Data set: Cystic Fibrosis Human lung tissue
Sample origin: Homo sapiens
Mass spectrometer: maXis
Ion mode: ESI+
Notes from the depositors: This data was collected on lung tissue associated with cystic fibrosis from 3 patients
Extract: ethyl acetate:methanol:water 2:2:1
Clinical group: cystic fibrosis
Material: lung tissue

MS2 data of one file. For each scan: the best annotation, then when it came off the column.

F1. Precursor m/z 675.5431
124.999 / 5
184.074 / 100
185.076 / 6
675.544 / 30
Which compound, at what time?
C37H76N2O6P+; most likely C37H75N2O6P as [M+H]+. No structure assigned. Confidence 0.98. Retention time: 11.1 min.

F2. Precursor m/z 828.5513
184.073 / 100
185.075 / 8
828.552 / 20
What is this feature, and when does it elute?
Level 3: PC 40:9 | C48H78NO8P | [M+H]+. Retention time: 11.6 min.

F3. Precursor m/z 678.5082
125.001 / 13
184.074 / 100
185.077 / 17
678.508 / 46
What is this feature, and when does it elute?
Lipid: PC 28:0 (C36H72NO8P, [M+H]+). Only the total of carbons and double bonds is known. Retention time: 12.1 min.

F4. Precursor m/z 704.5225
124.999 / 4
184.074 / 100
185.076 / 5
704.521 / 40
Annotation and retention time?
Lipid: PC 30:1 (C38H74NO8P, [M+H]+). Sum composition; the individual chains are not resolved. Retention time: 12.3 min.

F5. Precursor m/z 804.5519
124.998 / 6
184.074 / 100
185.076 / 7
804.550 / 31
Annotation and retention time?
Level 3: PC 38:7 | C46H78NO8P | [M+H]+. Retention time: 11.8 min.

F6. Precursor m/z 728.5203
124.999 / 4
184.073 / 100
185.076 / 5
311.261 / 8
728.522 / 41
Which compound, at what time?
[M+H]+ of PC 32:3, C40H74NO8P (rule-based lipid annotation). Only the total of carbons and double bonds is known. Retention time: 11.7 min.

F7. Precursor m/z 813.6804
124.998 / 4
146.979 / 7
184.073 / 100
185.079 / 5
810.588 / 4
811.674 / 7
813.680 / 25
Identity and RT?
C47H94N2O6P+; most likely C47H93N2O6P as [M+H]+. No structure assigned. Confidence 0.93. Retention time: 10.3 min.

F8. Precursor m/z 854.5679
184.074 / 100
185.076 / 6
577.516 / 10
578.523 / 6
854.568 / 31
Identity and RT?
Lipid: PC 42:10 (C50H80NO8P, [M+H]+). Sum composition; the individual chains are not resolved. Retention time: 12.0 min.
Assigned peaks: m/z 577.516 C37H69O4+; m/z 854.568 C50H81NO8P+ (precursor)

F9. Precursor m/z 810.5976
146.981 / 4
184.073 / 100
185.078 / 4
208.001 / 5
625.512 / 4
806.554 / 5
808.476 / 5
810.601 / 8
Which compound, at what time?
C46H85NO8P+; most likely C46H84NO8P as [M+H]+. No structure assigned. Confidence 0.94. Retention time: 12.3 min.
Assigned peaks: m/z 208.001 C5H7NO6P+; m/z 625.512 C34H74O7P+ loss of C12H11NO; m/z 810.601 C46H85NO8P+ (precursor)

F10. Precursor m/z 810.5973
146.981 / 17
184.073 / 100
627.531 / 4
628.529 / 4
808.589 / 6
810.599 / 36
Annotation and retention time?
C46H85NO8P+; most likely C46H84NO8P as [M+H]+. No structure assigned. Confidence 0.91. Retention time: 11.1 min.
Assigned peaks: m/z 628.529 C40H70NO4+ loss of C6H15O4P; m/z 810.599 C46H85NO8P+ (precursor)

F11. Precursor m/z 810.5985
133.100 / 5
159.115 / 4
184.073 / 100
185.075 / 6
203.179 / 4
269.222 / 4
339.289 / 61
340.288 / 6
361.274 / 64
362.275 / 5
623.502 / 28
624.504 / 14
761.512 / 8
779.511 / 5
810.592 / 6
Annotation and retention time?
[M+H]+ of PC 38:4, C46H84NO8P (rule-based lipid annotation). Retention time: 11.8 min.
Assigned peaks: m/z 133.100 C10H13+; m/z 203.179 C15H23+; m/z 339.289 C21H39O3+; m/z 361.274 C23H37O3+; m/z 623.502 C34H72O7P+ loss of C12H13NO; m/z 810.592 C46H85NO8P+ (precursor)

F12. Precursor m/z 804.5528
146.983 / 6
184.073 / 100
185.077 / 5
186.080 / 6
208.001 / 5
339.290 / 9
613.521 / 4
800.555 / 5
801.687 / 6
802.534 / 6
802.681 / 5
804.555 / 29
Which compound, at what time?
[M+H]+ of PC 38:7, C46H78NO8P. Confidence 0.93. Retention time: 12.3 min.
Assigned peaks: m/z 208.001 C5H7NO6P+; m/z 339.290 C21H39O3+; m/z 613.521 C40H69O4+ loss of C6H10NO4P; m/z 804.555 C46H79NO8P+ (precursor)

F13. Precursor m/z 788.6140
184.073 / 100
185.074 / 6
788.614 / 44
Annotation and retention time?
PC 36:1, C44H86NO8P, [M+H]+; phosphatidylcholine by its class-specific fragments. Only the total of carbons and double bonds is known. Retention time: 10.5 min.

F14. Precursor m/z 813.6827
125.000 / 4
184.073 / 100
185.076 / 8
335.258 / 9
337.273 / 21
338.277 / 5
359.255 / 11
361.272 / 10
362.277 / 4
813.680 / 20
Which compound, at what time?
SM 42:2;O2, C47H93N2O6P, [M+H]+; sphingomyelin by its class-specific fragments. Only the total of carbons and double bonds is known. Retention time: 11.3 min.
Assigned peaks: m/z 335.258 C21H35O3+; m/z 337.273 C21H37O3+; m/z 361.272 C23H37O3+; m/z 813.680 C47H94N2O6P+ (precursor)

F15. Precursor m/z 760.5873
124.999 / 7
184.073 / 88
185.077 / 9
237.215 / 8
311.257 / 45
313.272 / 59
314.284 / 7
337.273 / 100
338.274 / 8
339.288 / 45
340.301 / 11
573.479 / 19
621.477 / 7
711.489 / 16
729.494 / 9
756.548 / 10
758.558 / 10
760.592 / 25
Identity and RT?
PC 34:1, C42H82NO8P, [M+H]+; phosphatidylcholine by its class-specific fragments. Sum composition; the individual chains are not resolved. Retention time: 11.8 min.
Assigned peaks: m/z 311.257 C19H35O3+; m/z 313.272 C19H37O3+; m/z 314.284 C22H36N+; m/z 337.273 C21H37O3+; m/z 339.288 C21H39O3+; m/z 340.301 C24H38N+; m/z 760.592 C42H83NO8P+ (precursor)

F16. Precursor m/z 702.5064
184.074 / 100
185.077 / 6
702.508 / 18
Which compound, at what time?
Level 3: PC 30:2 | C38H72NO8P | [M+H]+. Retention time: 11.9 min.

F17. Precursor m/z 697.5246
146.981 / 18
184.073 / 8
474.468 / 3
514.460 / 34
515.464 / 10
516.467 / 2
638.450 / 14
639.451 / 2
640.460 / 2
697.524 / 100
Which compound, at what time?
C37H75N2NaO6P+; most likely C37H75N2O6P as [M+Na]+. No structure assigned. Confidence 0.98. Retention time: 11.1 min.
Assigned peaks: m/z 474.468 C32H60NO+; m/z 638.450 C34H66NNaO6P+ loss of C3H9N; m/z 697.524 C37H75N2NaO6P+ (precursor)

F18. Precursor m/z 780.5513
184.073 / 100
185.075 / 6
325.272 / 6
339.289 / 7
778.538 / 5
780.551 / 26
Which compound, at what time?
Lipid: PC 36:5 (C44H78NO8P, [M+H]+). Retention time: 12.0 min.
Assigned peaks: m/z 325.272 C20H37O3+; m/z 339.289 C21H39O3+; m/z 780.551 C44H79NO8P+ (precursor)

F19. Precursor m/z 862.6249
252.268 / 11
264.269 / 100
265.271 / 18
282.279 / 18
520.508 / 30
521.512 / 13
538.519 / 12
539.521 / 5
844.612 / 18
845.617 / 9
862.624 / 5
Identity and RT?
Hex2Cer 18:1;O2/16:0, C46H87NO13, [M+H]+ (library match). Retention time: 11.9 min.
Assigned peaks: m/z 252.268 C17H34N+; m/z 264.269 C18H34N+; m/z 282.279 C18H36NO+; m/z 520.508 C34H66NO2+; m/z 538.519 C34H68NO3+; m/z 844.612 C46H86NO12+ loss of H2O; m/z 862.624 C46H88NO13+ (precursor)

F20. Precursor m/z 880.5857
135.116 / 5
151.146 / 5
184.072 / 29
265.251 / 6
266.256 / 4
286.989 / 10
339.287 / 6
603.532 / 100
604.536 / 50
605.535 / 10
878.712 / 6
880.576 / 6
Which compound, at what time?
Level 3: PI 36:2 | C45H83O13P | [M+NH4]+. Retention time: 12.1 min.
Assigned peaks: m/z 135.116 C10H15+; m/z 265.251 C18H33O+; m/z 339.287 C21H39O3+; m/z 603.532 C39H71O4+
